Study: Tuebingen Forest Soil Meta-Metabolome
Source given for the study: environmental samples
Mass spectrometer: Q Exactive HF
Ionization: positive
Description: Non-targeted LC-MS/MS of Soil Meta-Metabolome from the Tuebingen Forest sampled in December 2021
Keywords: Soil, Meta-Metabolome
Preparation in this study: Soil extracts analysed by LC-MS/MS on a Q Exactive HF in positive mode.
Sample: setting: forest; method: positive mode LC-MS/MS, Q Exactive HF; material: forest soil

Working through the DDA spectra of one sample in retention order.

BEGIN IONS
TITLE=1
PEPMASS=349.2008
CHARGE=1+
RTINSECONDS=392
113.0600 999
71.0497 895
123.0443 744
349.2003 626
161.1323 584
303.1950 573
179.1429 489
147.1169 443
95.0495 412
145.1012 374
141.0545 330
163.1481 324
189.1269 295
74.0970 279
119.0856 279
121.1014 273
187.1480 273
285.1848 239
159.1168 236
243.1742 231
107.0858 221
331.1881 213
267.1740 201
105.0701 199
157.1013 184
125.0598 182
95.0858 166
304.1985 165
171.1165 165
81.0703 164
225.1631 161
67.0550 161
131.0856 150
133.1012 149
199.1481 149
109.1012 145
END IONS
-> Composition C20H29O5+; not identified further.
Assigned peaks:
- 67.0550 C5H7+
- 71.0497 C4H7O+
- 81.0703 C6H9+
- 95.0495 C6H7O+
- 95.0858 C7H11+
- 105.0701 C8H9+
- 107.0858 C8H11+
- 109.1012 C8H13+
- 113.0600 C6H9O2+
- 119.0856 C9H11+
- 123.0443 C7H7O2+
- 125.0598 C7H9O2+
- 131.0856 C10H11+
- 141.0545 C7H9O3+
- 145.1012 C11H13+
- 147.1169 C11H15+
- 157.1013 C12H13+ (C8H16O5 lost)
- 159.1168 C12H15+ (C8H14O5 lost)
- 161.1323 C12H17+ (C8H12O5 lost)
- 163.1481 C12H19+ (C8H10O5 lost)
- 171.1165 C13H15+ (C7H14O5 lost)
- 179.1429 C12H19O+ (C8H10O4 lost)
- 187.1480 C14H19+ (C6H10O5 lost)
- 189.1269 C13H17O+ (C7H12O4 lost)
- 199.1481 C15H19+ (C5H10O5 lost)
- 243.1742 C17H23O+ (C3H6O4 lost)
- 267.1740 C19H23O+ (CH6O4 lost)
- 285.1848 C19H25O2+ (CH2O2 + H2O lost)
- 349.2003 C20H29O5+ (precursor)

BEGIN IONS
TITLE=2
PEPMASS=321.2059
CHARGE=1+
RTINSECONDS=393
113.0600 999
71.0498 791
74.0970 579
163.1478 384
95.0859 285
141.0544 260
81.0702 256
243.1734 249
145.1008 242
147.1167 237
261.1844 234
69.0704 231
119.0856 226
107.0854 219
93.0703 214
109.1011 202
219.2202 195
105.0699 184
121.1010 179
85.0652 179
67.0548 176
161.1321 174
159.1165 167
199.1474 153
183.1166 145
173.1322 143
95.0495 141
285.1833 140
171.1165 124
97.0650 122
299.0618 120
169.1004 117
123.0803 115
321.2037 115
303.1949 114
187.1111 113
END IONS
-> Composition C19H29O4+; not identified further.
Assigned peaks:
- 67.0548 C5H7+
- 69.0704 C5H9+
- 71.0498 C4H7O+
- 81.0702 C6H9+
- 85.0652 C5H9O+
- 93.0703 C7H9+
- 95.0495 C6H7O+
- 95.0859 C7H11+
- 97.0650 C6H9O+
- 105.0699 C8H9+
- 107.0854 C8H11+
- 109.1011 C8H13+
- 113.0600 C6H9O2+
- 119.0856 C9H11+
- 123.0803 C8H11O+ (C11H18O3 lost)
- 141.0544 C7H9O3+ (C12H20O lost)
- 145.1008 C11H13+ (C8H16O4 lost)
- 147.1167 C11H15+ (C8H14O4 lost)
- 159.1165 C12H15+ (C7H14O4 lost)
- 161.1321 C12H17+ (C7H12O4 lost)
- 163.1478 C12H19+ (C7H10O4 lost)
- 171.1165 C13H15+ (C6H14O4 lost)
- 173.1322 C13H17+ (C6H12O4 lost)
- 321.2037 C19H29O4+ (precursor)

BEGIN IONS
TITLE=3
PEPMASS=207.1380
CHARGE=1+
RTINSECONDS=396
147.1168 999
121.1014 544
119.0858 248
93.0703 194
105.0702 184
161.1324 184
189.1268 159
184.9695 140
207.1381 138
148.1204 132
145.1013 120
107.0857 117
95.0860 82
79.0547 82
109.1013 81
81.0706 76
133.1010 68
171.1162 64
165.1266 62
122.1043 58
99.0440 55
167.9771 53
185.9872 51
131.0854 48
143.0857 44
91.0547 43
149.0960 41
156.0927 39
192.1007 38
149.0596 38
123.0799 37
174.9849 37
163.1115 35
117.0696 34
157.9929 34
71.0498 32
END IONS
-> Composition C13H19O2+; not identified further.
Assigned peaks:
- 79.0547 C6H7+ (C7H12O2 lost)
- 81.0706 C6H9+ (C7H10O2 lost)
- 91.0547 C7H7+ (C6H12O2 lost)
- 93.0703 C7H9+ (C6H10O2 lost)
- 95.0860 C7H11+ (C6H8O2 lost)
- 99.0440 C5H7O2+ (C8H12 lost)
- 105.0702 C8H9+ (C5H10O2 lost)
- 107.0857 C8H11+ (C5H8O2 lost)
- 109.1013 C8H13+ (C5H6O2 lost)
- 119.0858 C9H11+ (C4H8O2 lost)
- 131.0854 C10H11+ (C3H8O2 lost)
- 143.0857 C11H11+ (C2H8O2 lost)
- 145.1013 C11H13+ (C2H6O2 lost)
- 147.1168 C11H15+ (C2H4O2 lost)
- 149.0960 C10H13O+ (C3H6O lost)
- 161.1324 C12H17+ (CH2O2 lost)
- 171.1162 C13H15+ (2 H2O lost)
- 189.1268 C13H17O+ (H2O lost)
- 207.1381 C13H19O2+ (precursor)

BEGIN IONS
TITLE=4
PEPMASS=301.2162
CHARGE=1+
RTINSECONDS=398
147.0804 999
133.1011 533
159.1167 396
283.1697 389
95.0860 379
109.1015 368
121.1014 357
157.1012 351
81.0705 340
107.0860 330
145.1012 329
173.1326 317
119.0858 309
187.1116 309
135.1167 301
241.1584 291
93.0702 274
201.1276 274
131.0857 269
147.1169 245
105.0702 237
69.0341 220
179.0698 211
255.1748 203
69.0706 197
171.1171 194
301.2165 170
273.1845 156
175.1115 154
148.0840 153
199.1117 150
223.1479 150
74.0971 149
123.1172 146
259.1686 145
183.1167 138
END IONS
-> Composition C20H29O2+; not identified further.
Assigned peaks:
- 69.0341 C4H5O+
- 69.0706 C5H9+
- 81.0705 C6H9+
- 93.0702 C7H9+
- 95.0860 C7H11+
- 105.0702 C8H9+ (C12H20O2 lost)
- 107.0860 C8H11+ (C12H18O2 lost)
- 109.1015 C8H13+ (C12H16O2 lost)
- 119.0858 C9H11+ (C11H18O2 lost)
- 123.1172 C9H15+ (C11H14O2 lost)
- 131.0857 C10H11+ (C10H18O2 lost)
- 135.1167 C10H15+ (C10H14O2 lost)
- 145.1012 C11H13+ (C9H16O2 lost)
- 147.0804 C10H11O+ (C10H18O lost)
- 147.1169 C11H15+ (C9H14O2 lost)
- 157.1012 C12H13+ (C8H16O2 lost)
- 159.1167 C12H15+ (C8H14O2 lost)
- 171.1171 C13H15+ (C7H14O2 lost)
- 173.1326 C13H17+ (C7H12O2 lost)
- 175.1115 C12H15O+ (C8H14O lost)
- 183.1167 C14H15+ (C6H14O2 lost)
- 187.1116 C13H15O+ (C7H14O lost)
- 199.1117 C14H15O+ (C6H14O lost)
- 201.1276 C14H17O+ (C6H12O lost)
- 223.1479 C17H19+ (C3H10O2 lost)
- 241.1584 C17H21O+ (C3H8O lost)
- 255.1748 C18H23O+ (C2H6O lost)
- 301.2165 C20H29O2+ (precursor)

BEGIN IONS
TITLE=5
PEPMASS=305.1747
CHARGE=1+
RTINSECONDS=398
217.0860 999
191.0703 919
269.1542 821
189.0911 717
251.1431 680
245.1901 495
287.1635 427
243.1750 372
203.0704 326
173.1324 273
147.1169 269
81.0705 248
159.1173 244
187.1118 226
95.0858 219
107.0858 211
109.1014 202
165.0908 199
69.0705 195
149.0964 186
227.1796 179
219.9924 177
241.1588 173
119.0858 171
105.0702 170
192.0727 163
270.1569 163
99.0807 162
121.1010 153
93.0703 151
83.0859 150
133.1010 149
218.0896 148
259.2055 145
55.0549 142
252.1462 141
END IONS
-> Composition C18H25O4+; not identified further.
Assigned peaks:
- 55.0549 C4H7+
- 69.0705 C5H9+
- 81.0705 C6H9+
- 83.0859 C6H11+
- 93.0703 C7H9+
- 95.0858 C7H11+
- 99.0807 C6H11O+
- 105.0702 C8H9+
- 107.0858 C8H11+ (C10H14O4 lost)
- 109.1014 C8H13+ (C10H12O4 lost)
- 119.0858 C9H11+ (C9H14O4 lost)
- 147.1169 C11H15+ (C7H10O4 lost)
- 149.0964 C10H13O+ (C8H12O3 lost)
- 159.1173 C12H15+ (C6H10O4 lost)
- 165.0908 C10H13O2+ (C8H12O2 lost)
- 173.1324 C13H17+ (C5H8O4 lost)
- 187.1118 C13H15O+ (C5H10O3 lost)
- 189.0911 C12H13O2+ (C6H12O2 lost)
- 191.0703 C11H11O3+ (C7H14O lost)
- 203.0704 C12H11O3+ (C6H14O lost)
- 217.0860 C13H13O3+ (C5H12O lost)
- 227.1796 C17H23+ (CH2O4 lost)
- 241.1588 C17H21O+ (CH2O2 + H2O lost)
- 243.1750 C17H23O+ (CH2O3 lost)
- 251.1431 C18H19O+ (3 H2O lost)
- 269.1542 C18H21O2+ (2 H2O lost)

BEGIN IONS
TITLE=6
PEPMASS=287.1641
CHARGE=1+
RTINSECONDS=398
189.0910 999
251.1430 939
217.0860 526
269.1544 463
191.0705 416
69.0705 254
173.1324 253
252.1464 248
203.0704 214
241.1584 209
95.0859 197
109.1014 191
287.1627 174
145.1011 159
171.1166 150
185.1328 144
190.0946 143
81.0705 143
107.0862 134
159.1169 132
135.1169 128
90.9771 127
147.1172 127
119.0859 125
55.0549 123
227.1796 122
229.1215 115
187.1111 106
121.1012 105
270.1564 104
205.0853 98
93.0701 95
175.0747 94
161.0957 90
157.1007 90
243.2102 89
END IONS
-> Composition C18H23O3+; not identified further. Possibly an in-source product of 5.
Assigned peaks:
- 55.0549 C4H7+
- 69.0705 C5H9+
- 81.0705 C6H9+
- 93.0701 C7H9+ (C11H14O3 lost)
- 95.0859 C7H11+ (C11H12O3 lost)
- 107.0862 C8H11+ (C10H12O3 lost)
- 109.1014 C8H13+ (C10H10O3 lost)
- 119.0859 C9H11+ (C9H12O3 lost)
- 135.1169 C10H15+ (C8H8O3 lost)
- 145.1011 C11H13+ (C7H10O3 lost)
- 147.1172 C11H15+ (C7H8O3 lost)
- 157.1007 C12H13+ (C6H10O3 lost)
- 159.1169 C12H15+ (C6H8O3 lost)
- 161.0957 C11H13O+ (C7H10O2 lost)
- 171.1166 C13H15+ (C5H8O3 lost)
- 173.1324 C13H17+ (C5H6O3 lost)
- 185.1328 C14H17+ (C4H6O3 lost)
- 189.0910 C12H13O2+ (C6H10O lost)
- 191.0705 C11H11O3+ (C7H12 lost)
- 203.0704 C12H11O3+ (C6H12 lost)
- 217.0860 C13H13O3+ (C5H10 lost)
- 241.1584 C17H21O+ (CH2O2 lost)
- 251.1430 C18H19O+ (2 H2O lost)
- 269.1544 C18H21O2+ (H2O lost)
- 287.1627 C18H23O3+ (precursor)

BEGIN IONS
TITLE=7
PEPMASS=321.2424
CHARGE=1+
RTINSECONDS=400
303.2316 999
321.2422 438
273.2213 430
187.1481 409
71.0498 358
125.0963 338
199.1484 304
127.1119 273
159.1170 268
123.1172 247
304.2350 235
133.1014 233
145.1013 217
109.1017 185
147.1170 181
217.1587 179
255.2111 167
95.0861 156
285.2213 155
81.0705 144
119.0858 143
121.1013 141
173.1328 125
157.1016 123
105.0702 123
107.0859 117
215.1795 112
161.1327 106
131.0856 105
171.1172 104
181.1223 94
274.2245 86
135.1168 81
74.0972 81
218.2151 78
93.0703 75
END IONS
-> Likely formula C20H32O3 ([M+H]+, ion C20H33O3+).
Assigned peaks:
- 71.0498 C4H7O+
- 81.0705 C6H9+
- 93.0703 C7H9+
- 95.0861 C7H11+
- 105.0702 C8H9+
- 107.0859 C8H11+
- 109.1017 C8H13+
- 119.0858 C9H11+
- 123.1172 C9H15+ (C11H18O3 lost)
- 125.0963 C8H13O+ (C12H20O2 lost)
- 127.1119 C8H15O+ (C12H18O2 lost)
- 131.0856 C10H11+ (C10H22O3 lost)
- 135.1168 C10H15+ (C10H18O3 lost)
- 145.1013 C11H13+ (C9H20O3 lost)
- 147.1170 C11H15+ (C9H18O3 lost)
- 157.1016 C12H13+ (C8H20O3 lost)
- 159.1170 C12H15+ (C8H18O3 lost)
- 161.1327 C12H17+ (C8H16O3 lost)
- 171.1172 C13H15+ (C7H18O3 lost)
- 173.1328 C13H17+ (C7H16O3 lost)
- 181.1223 C11H17O2+ (C9H16O lost)
- 187.1481 C14H19+ (C6H14O3 lost)
- 215.1795 C16H23+ (C4H10O3 lost)
- 217.1587 C15H21O+ (C5H12O2 lost)
- 255.2111 C19H27+ (CH6O3 lost)
- 273.2213 C19H29O+ (CH4O2 lost)
- 285.2213 C20H29O+ (2 H2O lost)
- 303.2316 C20H31O2+ (H2O lost)
- 321.2422 C20H33O3+ (precursor)

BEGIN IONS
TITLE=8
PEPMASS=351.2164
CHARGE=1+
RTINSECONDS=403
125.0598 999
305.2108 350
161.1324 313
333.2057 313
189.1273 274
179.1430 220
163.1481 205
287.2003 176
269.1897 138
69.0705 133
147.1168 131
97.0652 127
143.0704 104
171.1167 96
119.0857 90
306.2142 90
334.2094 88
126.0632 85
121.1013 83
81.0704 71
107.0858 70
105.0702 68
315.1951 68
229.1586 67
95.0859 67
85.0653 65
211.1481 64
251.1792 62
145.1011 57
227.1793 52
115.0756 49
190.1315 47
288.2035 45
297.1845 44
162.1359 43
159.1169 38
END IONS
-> Likely formula C20H30O5 ([M+H]+, ion C20H31O5+).
Assigned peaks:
- 69.0705 C5H9+
- 81.0704 C6H9+
- 85.0653 C5H9O+
- 95.0859 C7H11+
- 97.0652 C6H9O+
- 105.0702 C8H9+
- 107.0858 C8H11+
- 115.0756 C6H11O2+
- 119.0857 C9H11+
- 125.0598 C7H9O2+
- 143.0704 C7H11O3+
- 145.1011 C11H13+
- 147.1168 C11H15+
- 161.1324 C12H17+ (C8H14O5 lost)
- 163.1481 C12H19+ (C8H12O5 lost)
- 171.1167 C13H15+ (C7H16O5 lost)
- 179.1430 C12H19O+ (C8H12O4 lost)
- 189.1273 C13H17O+ (C7H14O4 lost)
- 227.1793 C17H23+ (C3H8O5 lost)
- 229.1586 C16H21O+ (C4H10O4 lost)
- 251.1792 C19H23+ (CH8O5 lost)
- 269.1897 C19H25O+ (CH6O4 lost)
- 287.2003 C19H27O2+ (CH2O2 + H2O lost)
- 305.2108 C19H29O3+ (CH2O2 lost)

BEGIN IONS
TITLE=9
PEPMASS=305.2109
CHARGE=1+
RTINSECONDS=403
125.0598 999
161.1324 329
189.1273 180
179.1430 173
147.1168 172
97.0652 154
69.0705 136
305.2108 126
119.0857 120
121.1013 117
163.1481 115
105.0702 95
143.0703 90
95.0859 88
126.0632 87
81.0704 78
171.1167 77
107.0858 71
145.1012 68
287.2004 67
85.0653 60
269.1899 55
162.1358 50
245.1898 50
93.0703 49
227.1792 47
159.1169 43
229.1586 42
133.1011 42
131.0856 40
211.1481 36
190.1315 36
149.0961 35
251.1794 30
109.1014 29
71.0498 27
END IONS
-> Composition C19H29O3+; not identified further. Possibly an in-source product of 8.
Assigned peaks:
- 69.0705 C5H9+
- 81.0704 C6H9+
- 85.0653 C5H9O+
- 93.0703 C7H9+
- 95.0859 C7H11+
- 97.0652 C6H9O+
- 105.0702 C8H9+
- 107.0858 C8H11+ (C11H18O3 lost)
- 119.0857 C9H11+ (C10H18O3 lost)
- 125.0598 C7H9O2+ (C12H20O lost)
- 143.0703 C7H11O3+ (C12H18 lost)
- 145.1012 C11H13+ (C8H16O3 lost)
- 147.1168 C11H15+ (C8H14O3 lost)
- 159.1169 C12H15+ (C7H14O3 lost)
- 161.1324 C12H17+ (C7H12O3 lost)
- 163.1481 C12H19+ (C7H10O3 lost)
- 171.1167 C13H15+ (C6H14O3 lost)
- 179.1430 C12H19O+ (C7H10O2 lost)
- 189.1273 C13H17O+ (C6H12O2 lost)
- 227.1792 C17H23+ (C2H6O3 lost)
- 229.1586 C16H21O+ (C3H8O2 lost)
- 245.1898 C17H25O+ (C2H4O2 lost)
- 269.1899 C19H25O+ (2 H2O lost)
- 287.2004 C19H27O2+ (H2O lost)
- 305.2108 C19H29O3+ (precursor)

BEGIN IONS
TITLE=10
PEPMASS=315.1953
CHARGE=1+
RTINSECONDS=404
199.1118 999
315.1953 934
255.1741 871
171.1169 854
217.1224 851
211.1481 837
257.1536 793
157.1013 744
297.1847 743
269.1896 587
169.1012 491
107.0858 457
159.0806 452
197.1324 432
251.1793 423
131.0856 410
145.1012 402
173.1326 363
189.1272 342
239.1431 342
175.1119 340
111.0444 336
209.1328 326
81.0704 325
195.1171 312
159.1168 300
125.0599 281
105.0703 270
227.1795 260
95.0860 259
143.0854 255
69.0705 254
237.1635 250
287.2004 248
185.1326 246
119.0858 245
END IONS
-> Composition C20H27O3+; not identified further.
Assigned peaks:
- 69.0705 C5H9+
- 81.0704 C6H9+
- 95.0860 C7H11+
- 105.0703 C8H9+
- 107.0858 C8H11+
- 111.0444 C6H7O2+
- 119.0858 C9H11+ (C11H16O3 lost)
- 125.0599 C7H9O2+ (C13H18O lost)
- 131.0856 C10H11+ (C10H16O3 lost)
- 143.0854 C11H11+ (C9H16O3 lost)
- 145.1012 C11H13+ (C9H14O3 lost)
- 157.1013 C12H13+ (C8H14O3 lost)
- 159.0806 C11H11O+ (C9H16O2 lost)
- 159.1168 C12H15+ (C8H12O3 lost)
- 169.1012 C13H13+ (C7H14O3 lost)
- 171.1169 C13H15+ (C7H12O3 lost)
- 173.1326 C13H17+ (C7H10O3 lost)
- 175.1119 C12H15O+ (C8H12O2 lost)
- 185.1326 C14H17+ (C6H10O3 lost)
- 189.1272 C13H17O+ (C7H10O2 lost)
- 195.1171 C15H15+ (C5H12O3 lost)
- 197.1324 C15H17+ (C5H10O3 lost)
- 199.1118 C14H15O+ (C6H12O2 lost)
- 209.1328 C16H17+ (C4H10O3 lost)
- 211.1481 C16H19+ (C4H8O3 lost)
- 217.1224 C14H17O2+ (C6H10O lost)
- 227.1795 C17H23+ (C3H4O3 lost)
- 237.1635 C18H21+ (C2H6O3 lost)
- 239.1431 C17H19O+ (C3H8O2 lost)
- 251.1793 C19H23+ (CH2O2 + H2O lost)
- 255.1741 C18H23O+ (C2H4O2 lost)
- 257.1536 C17H21O2+ (C3H6O lost)
- 269.1896 C19H25O+ (CH2O2 lost)
- 287.2004 C19H27O2+ (CO lost)
- 297.1847 C20H25O2+ (H2O lost)
- 315.1953 C20H27O3+ (precursor)

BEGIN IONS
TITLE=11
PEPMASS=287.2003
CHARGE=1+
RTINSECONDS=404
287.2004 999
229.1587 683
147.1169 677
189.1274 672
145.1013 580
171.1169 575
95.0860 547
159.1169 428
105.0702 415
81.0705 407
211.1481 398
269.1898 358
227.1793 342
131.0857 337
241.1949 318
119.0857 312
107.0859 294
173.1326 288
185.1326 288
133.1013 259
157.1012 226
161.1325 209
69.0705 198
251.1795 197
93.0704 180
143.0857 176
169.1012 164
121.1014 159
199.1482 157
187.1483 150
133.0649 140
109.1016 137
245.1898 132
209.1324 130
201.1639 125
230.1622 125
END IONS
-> Composition C19H27O2+; not identified further.
Assigned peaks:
- 69.0705 C5H9+
- 81.0705 C6H9+
- 93.0704 C7H9+ (C12H18O2 lost)
- 95.0860 C7H11+ (C12H16O2 lost)
- 105.0702 C8H9+ (C11H18O2 lost)
- 107.0859 C8H11+ (C11H16O2 lost)
- 109.1016 C8H13+ (C11H14O2 lost)
- 119.0857 C9H11+ (C10H16O2 lost)
- 131.0857 C10H11+ (C9H16O2 lost)
- 133.0649 C9H9O+ (C10H18O lost)
- 143.0857 C11H11+ (C8H16O2 lost)
- 145.1013 C11H13+ (C8H14O2 lost)
- 147.1169 C11H15+ (C8H12O2 lost)
- 157.1012 C12H13+ (C7H14O2 lost)
- 159.1169 C12H15+ (C7H12O2 lost)
- 161.1325 C12H17+ (C7H10O2 lost)
- 169.1012 C13H13+ (C6H14O2 lost)
- 171.1169 C13H15+ (C6H12O2 lost)
- 173.1326 C13H17+ (C6H10O2 lost)
- 185.1326 C14H17+ (C5H10O2 lost)
- 187.1483 C14H19+ (C5H8O2 lost)
- 189.1274 C13H17O+ (C6H10O lost)
- 199.1482 C15H19+ (C4H8O2 lost)
- 201.1639 C15H21+ (C4H6O2 lost)
- 209.1324 C16H17+ (C3H10O2 lost)
- 211.1481 C16H19+ (C3H8O2 lost)
- 227.1793 C17H23+ (C2H4O2 lost)
- 229.1587 C16H21O+ (C3H6O lost)
- 241.1949 C18H25+ (CH2O2 lost)
- 245.1898 C17H25O+ (C2H2O lost)
- 251.1795 C19H23+ (2 H2O lost)
- 269.1898 C19H25O+ (H2O lost)
- 287.2004 C19H27O2+ (precursor)

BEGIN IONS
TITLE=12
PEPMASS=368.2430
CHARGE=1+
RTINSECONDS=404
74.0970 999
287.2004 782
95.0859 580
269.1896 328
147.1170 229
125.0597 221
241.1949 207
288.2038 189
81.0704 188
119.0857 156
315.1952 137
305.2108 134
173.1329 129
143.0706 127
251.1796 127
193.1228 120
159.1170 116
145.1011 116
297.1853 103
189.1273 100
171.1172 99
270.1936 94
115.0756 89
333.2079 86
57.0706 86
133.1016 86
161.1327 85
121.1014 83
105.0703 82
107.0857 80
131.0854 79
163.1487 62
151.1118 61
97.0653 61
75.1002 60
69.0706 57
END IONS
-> Composition C20H34NO5+; not identified further.
Assigned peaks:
- 57.0706 C4H9+
- 69.0706 C5H9+
- 81.0704 C6H9+
- 95.0859 C7H11+
- 97.0653 C6H9O+
- 105.0703 C8H9+
- 107.0857 C8H11+
- 115.0756 C6H11O2+
- 119.0857 C9H11+
- 125.0597 C7H9O2+
- 131.0854 C10H11+
- 143.0706 C7H11O3+
- 145.1011 C11H13+
- 147.1170 C11H15+
- 151.1118 C10H15O+
- 159.1170 C12H15+
- 161.1327 C12H17+
- 163.1487 C12H19+
- 171.1172 C13H15+ (C7H19NO5 lost)
- 173.1329 C13H17+ (C7H17NO5 lost)
- 189.1273 C13H17O+ (C7H17NO4 lost)
- 193.1228 C12H17O2+ (C8H17NO3 lost)
- 241.1949 C18H25+ (C2H9NO5 lost)
- 251.1796 C19H23+ (CH11NO5 lost)
- 269.1896 C19H25O+ (CH9NO4 lost)
- 287.2004 C19H27O2+ (CH7NO3 lost)
- 297.1853 C20H25O2+ (H9NO3 lost)
- 305.2108 C19H29O3+ (CH5NO2 lost)
- 315.1952 C20H27O3+ (2 H2O + NH3 lost)

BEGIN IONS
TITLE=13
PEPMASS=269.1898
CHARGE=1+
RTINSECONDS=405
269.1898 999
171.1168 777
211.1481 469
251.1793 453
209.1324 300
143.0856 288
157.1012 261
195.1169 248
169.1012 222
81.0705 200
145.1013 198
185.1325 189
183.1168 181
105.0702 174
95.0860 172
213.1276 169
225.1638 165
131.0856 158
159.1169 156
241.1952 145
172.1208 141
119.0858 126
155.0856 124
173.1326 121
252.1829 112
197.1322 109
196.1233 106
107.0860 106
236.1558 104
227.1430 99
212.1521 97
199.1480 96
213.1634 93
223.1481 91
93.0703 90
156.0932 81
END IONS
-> Composition C19H25O+; not identified further. May be an in-source fragment of 10.
Assigned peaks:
- 81.0705 C6H9+ (C13H16O lost)
- 93.0703 C7H9+ (C12H16O lost)
- 95.0860 C7H11+ (C12H14O lost)
- 105.0702 C8H9+ (C11H16O lost)
- 107.0860 C8H11+ (C11H14O lost)
- 119.0858 C9H11+ (C10H14O lost)
- 131.0856 C10H11+ (C9H14O lost)
- 143.0856 C11H11+ (C8H14O lost)
- 145.1013 C11H13+ (C8H12O lost)
- 155.0856 C12H11+ (C7H14O lost)
- 156.0932 C12H12+•
- 157.1012 C12H13+ (C7H12O lost)
- 159.1169 C12H15+ (C7H10O lost)
- 169.1012 C13H13+ (C6H12O lost)
- 171.1168 C13H15+ (C6H10O lost)
- 173.1326 C13H17+ (C6H8O lost)
- 183.1168 C14H15+ (C5H10O lost)
- 185.1325 C14H17+ (C5H8O lost)
- 195.1169 C15H15+ (C4H10O lost)
- 197.1322 C15H17+ (C4H8O lost)
- 199.1480 C15H19+ (C4H6O lost)
- 209.1324 C16H17+ (C3H8O lost)
- 211.1481 C16H19+ (C3H6O lost)
- 213.1276 C15H17O+ (C4H8 lost)
- 213.1634 C16H21+ (C3H4O lost)
- 223.1481 C17H19+ (C2H6O lost)
- 225.1638 C17H21+ (C2H4O lost)
- 227.1430 C16H19O+ (C3H6 lost)
- 236.1558 C18H20+•
- 241.1952 C18H25+ (CO lost)
- 251.1793 C19H23+ (H2O lost)
- 269.1898 C19H25O+ (precursor)

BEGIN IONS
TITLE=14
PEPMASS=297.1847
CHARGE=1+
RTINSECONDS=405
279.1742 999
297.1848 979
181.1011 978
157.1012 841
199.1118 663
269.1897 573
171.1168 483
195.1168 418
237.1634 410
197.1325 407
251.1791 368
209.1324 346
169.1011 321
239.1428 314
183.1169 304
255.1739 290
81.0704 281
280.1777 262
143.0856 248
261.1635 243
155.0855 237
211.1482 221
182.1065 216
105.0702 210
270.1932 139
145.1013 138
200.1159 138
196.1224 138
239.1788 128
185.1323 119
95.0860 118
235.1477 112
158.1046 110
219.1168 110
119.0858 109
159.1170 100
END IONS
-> Composition C20H25O2+; not identified further.
Assigned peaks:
- 81.0704 C6H9+
- 95.0860 C7H11+
- 105.0702 C8H9+ (C12H16O2 lost)
- 119.0858 C9H11+ (C11H14O2 lost)
- 143.0856 C11H11+ (C9H14O2 lost)
- 145.1013 C11H13+ (C9H12O2 lost)
- 155.0855 C12H11+ (C8H14O2 lost)
- 157.1012 C12H13+ (C8H12O2 lost)
- 159.1170 C12H15+ (C8H10O2 lost)
- 169.1011 C13H13+ (C7H12O2 lost)
- 171.1168 C13H15+ (C7H10O2 lost)
- 181.1011 C14H13+ (C6H12O2 lost)
- 183.1169 C14H15+ (C6H10O2 lost)
- 185.1323 C14H17+ (C6H8O2 lost)
- 195.1168 C15H15+ (C5H10O2 lost)
- 197.1325 C15H17+ (C5H8O2 lost)
- 199.1118 C14H15O+ (C6H10O lost)
- 209.1324 C16H17+ (C4H8O2 lost)
- 211.1482 C16H19+ (C4H6O2 lost)
- 219.1168 C17H15+ (C3H10O2 lost)
- 235.1477 C18H19+ (C2H6O2 lost)
- 237.1634 C18H21+ (C2H4O2 lost)
- 239.1428 C17H19O+ (C3H6O lost)
- 251.1791 C19H23+ (CH2O2 lost)
- 255.1739 C18H23O+ (C2H2O lost)
- 261.1635 C20H21+ (2 H2O lost)
- 269.1897 C19H25O+ (CO lost)
- 279.1742 C20H23O+ (H2O lost)
- 297.1848 C20H25O2+ (precursor)

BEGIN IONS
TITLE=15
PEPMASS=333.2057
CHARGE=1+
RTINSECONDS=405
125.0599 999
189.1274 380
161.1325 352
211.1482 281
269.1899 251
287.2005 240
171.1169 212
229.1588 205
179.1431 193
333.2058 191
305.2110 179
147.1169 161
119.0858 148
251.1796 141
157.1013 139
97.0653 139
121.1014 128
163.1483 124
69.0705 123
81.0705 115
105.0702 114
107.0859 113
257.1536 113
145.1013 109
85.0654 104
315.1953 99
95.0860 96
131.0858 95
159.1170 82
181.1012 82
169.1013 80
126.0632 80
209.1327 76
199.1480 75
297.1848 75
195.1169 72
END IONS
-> Composition C20H29O4+; not identified further.
Assigned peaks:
- 69.0705 C5H9+
- 81.0705 C6H9+
- 85.0654 C5H9O+
- 95.0860 C7H11+
- 97.0653 C6H9O+
- 105.0702 C8H9+
- 107.0859 C8H11+
- 119.0858 C9H11+
- 125.0599 C7H9O2+
- 131.0858 C10H11+
- 145.1013 C11H13+ (C9H16O4 lost)
- 147.1169 C11H15+ (C9H14O4 lost)
- 157.1013 C12H13+ (C8H16O4 lost)
- 159.1170 C12H15+ (C8H14O4 lost)
- 161.1325 C12H17+ (C8H12O4 lost)
- 163.1483 C12H19+ (C8H10O4 lost)
- 169.1013 C13H13+ (C7H16O4 lost)
- 171.1169 C13H15+ (C7H14O4 lost)
- 179.1431 C12H19O+ (C8H10O3 lost)
- 181.1012 C14H13+ (C6H16O4 lost)
- 189.1274 C13H17O+ (C7H12O3 lost)
- 199.1480 C15H19+ (C5H10O4 lost)
- 211.1482 C16H19+ (C4H10O4 lost)
- 229.1588 C16H21O+ (C4H8O3 lost)
- 251.1796 C19H23+ (CH6O4 lost)
- 257.1536 C17H21O2+ (C3H8O2 lost)
- 269.1899 C19H25O+ (CH2O2 + H2O lost)
- 287.2005 C19H27O2+ (CH2O2 lost)
- 297.1848 C20H25O2+ (2 H2O lost)
- 305.2110 C19H29O3+ (CO lost)
- 315.1953 C20H27O3+ (H2O lost)
- 333.2058 C20H29O4+ (precursor)

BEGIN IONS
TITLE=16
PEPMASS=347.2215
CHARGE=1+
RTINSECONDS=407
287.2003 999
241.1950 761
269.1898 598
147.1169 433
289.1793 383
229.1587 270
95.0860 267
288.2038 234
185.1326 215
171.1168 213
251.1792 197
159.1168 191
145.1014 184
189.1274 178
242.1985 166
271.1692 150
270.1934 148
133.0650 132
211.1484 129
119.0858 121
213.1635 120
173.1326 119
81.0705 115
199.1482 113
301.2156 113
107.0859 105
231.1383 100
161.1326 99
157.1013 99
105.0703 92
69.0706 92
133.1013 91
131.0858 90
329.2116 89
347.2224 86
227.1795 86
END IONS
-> Composition C21H31O4+; not identified further.
Assigned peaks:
- 69.0706 C5H9+
- 81.0705 C6H9+
- 95.0860 C7H11+
- 105.0703 C8H9+
- 107.0859 C8H11+
- 119.0858 C9H11+
- 131.0858 C10H11+
- 133.0650 C9H9O+
- 145.1014 C11H13+
- 147.1169 C11H15+
- 157.1013 C12H13+ (C9H18O4 lost)
- 159.1168 C12H15+ (C9H16O4 lost)
- 161.1326 C12H17+ (C9H14O4 lost)
- 171.1168 C13H15+ (C8H16O4 lost)
- 173.1326 C13H17+ (C8H14O4 lost)
- 185.1326 C14H17+ (C7H14O4 lost)
- 189.1274 C13H17O+ (C8H14O3 lost)
- 199.1482 C15H19+ (C6H12O4 lost)
- 211.1484 C16H19+ (C5H12O4 lost)
- 213.1635 C16H21+ (C5H10O4 lost)
- 227.1795 C17H23+ (C4H8O4 lost)
- 229.1587 C16H21O+ (C5H10O3 lost)
- 231.1383 C15H19O2+ (C6H12O2 lost)
- 241.1950 C18H25+ (C3H6O4 lost)
- 251.1792 C19H23+ (C2H8O4 lost)
- 269.1898 C19H25O+ (C2H6O3 lost)
- 271.1692 C18H23O2+ (C3H8O2 lost)
- 287.2003 C19H27O2+ (C2H4O2 lost)
- 329.2116 C21H29O3+ (H2O lost)
- 347.2224 C21H31O4+ (precursor)

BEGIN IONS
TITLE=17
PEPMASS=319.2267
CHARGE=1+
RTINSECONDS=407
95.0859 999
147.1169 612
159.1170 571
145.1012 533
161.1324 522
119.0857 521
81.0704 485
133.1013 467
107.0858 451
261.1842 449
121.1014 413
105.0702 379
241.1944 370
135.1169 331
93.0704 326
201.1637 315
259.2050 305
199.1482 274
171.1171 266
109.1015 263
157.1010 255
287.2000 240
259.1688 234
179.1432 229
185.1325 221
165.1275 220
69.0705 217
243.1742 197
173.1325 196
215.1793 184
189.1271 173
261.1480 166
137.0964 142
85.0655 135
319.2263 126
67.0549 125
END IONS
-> Composition C20H31O3+; not identified further.
Ranked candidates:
- CC1(C(=O)O)CCCC2(C)C3CCC4CC3(CCC12)CC4(O)CO as [M+H-H2O]+: 0.07
- CC1=CC(=O)C(=O)C(C)CC(CO)C(C)CC2C=C(C)C2CC1 as [M+H]+: 0.06
- COC(=O)C1(C)CCCC2(C)C3=CCCC(C)(C=O)C3CCC12 as [M+H]+: 0.04
- none of these: 0.83
Assigned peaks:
- 67.0549 C5H7+
- 69.0705 C5H9+
- 81.0704 C6H9+
- 85.0655 C5H9O+
- 93.0704 C7H9+
- 95.0859 C7H11+
- 105.0702 C8H9+
- 107.0858 C8H11+
- 109.1015 C8H13+
- 119.0857 C9H11+
- 135.1169 C10H15+ (C10H16O3 lost)
- 137.0964 C9H13O+ (C11H18O2 lost)
- 145.1012 C11H13+ (C9H18O3 lost)
- 147.1169 C11H15+ (C9H16O3 lost)
- 157.1010 C12H13+ (C8H18O3 lost)
- 159.1170 C12H15+ (C8H16O3 lost)
- 161.1324 C12H17+ (C8H14O3 lost)
- 165.1275 C11H17O+ (C9H14O2 lost)
- 171.1171 C13H15+ (C7H16O3 lost)
- 173.1325 C13H17+ (C7H14O3 lost)
- 179.1432 C12H19O+ (C8H12O2 lost)
- 185.1325 C14H17+ (C6H14O3 lost)
- 189.1271 C13H17O+ (C7H14O2 lost)
- 199.1482 C15H19+ (C5H12O3 lost)
- 201.1637 C15H21+ (C5H10O3 lost)
- 215.1793 C16H23+ (C4H8O3 lost)
- 243.1742 C17H23O+ (C3H8O2 lost)
- 259.1688 C17H23O2+ (C3H8O lost)
- 319.2263 C20H31O3+ (precursor)

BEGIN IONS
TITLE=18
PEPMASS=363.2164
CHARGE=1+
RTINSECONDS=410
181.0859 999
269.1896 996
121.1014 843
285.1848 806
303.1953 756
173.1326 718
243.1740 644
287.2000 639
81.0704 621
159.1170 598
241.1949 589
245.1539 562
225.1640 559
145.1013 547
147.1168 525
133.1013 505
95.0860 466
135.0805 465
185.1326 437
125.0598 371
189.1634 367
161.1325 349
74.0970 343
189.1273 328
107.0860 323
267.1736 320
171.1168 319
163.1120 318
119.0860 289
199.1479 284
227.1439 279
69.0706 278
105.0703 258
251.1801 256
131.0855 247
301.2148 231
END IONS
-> Likely formula C21H30O5 ([M+H]+, ion C21H31O5+).
Assigned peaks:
- 69.0706 C5H9+
- 81.0704 C6H9+
- 95.0860 C7H11+
- 105.0703 C8H9+
- 107.0860 C8H11+
- 119.0860 C9H11+
- 125.0598 C7H9O2+
- 131.0855 C10H11+
- 135.0805 C9H11O+
- 145.1013 C11H13+
- 147.1168 C11H15+
- 159.1170 C12H15+
- 161.1325 C12H17+
- 163.1120 C11H15O+
- 171.1168 C13H15+ (C8H16O5 lost)
- 173.1326 C13H17+ (C8H14O5 lost)
- 181.0859 C10H13O3+ (C11H18O2 lost)
- 185.1326 C14H17+ (C7H14O5 lost)
- 189.1273 C13H17O+ (C8H14O4 lost)
- 189.1634 C14H21+ (C7H10O5 lost)
- 199.1479 C15H19+ (C6H12O5 lost)
- 225.1640 C17H21+ (C4H10O5 lost)
- 227.1439 C16H19O+ (C5H12O4 lost)
- 241.1949 C18H25+ (C3H6O5 lost)
- 243.1740 C17H23O+ (C4H8O4 lost)
- 245.1539 C16H21O2+ (C5H10O3 lost)
- 251.1801 C19H23+ (C2H8O5 lost)
- 269.1896 C19H25O+ (C2H6O4 lost)
- 285.1848 C19H25O2+ (C2H6O3 lost)
- 303.1953 C19H27O3+ (C2H4O2 lost)
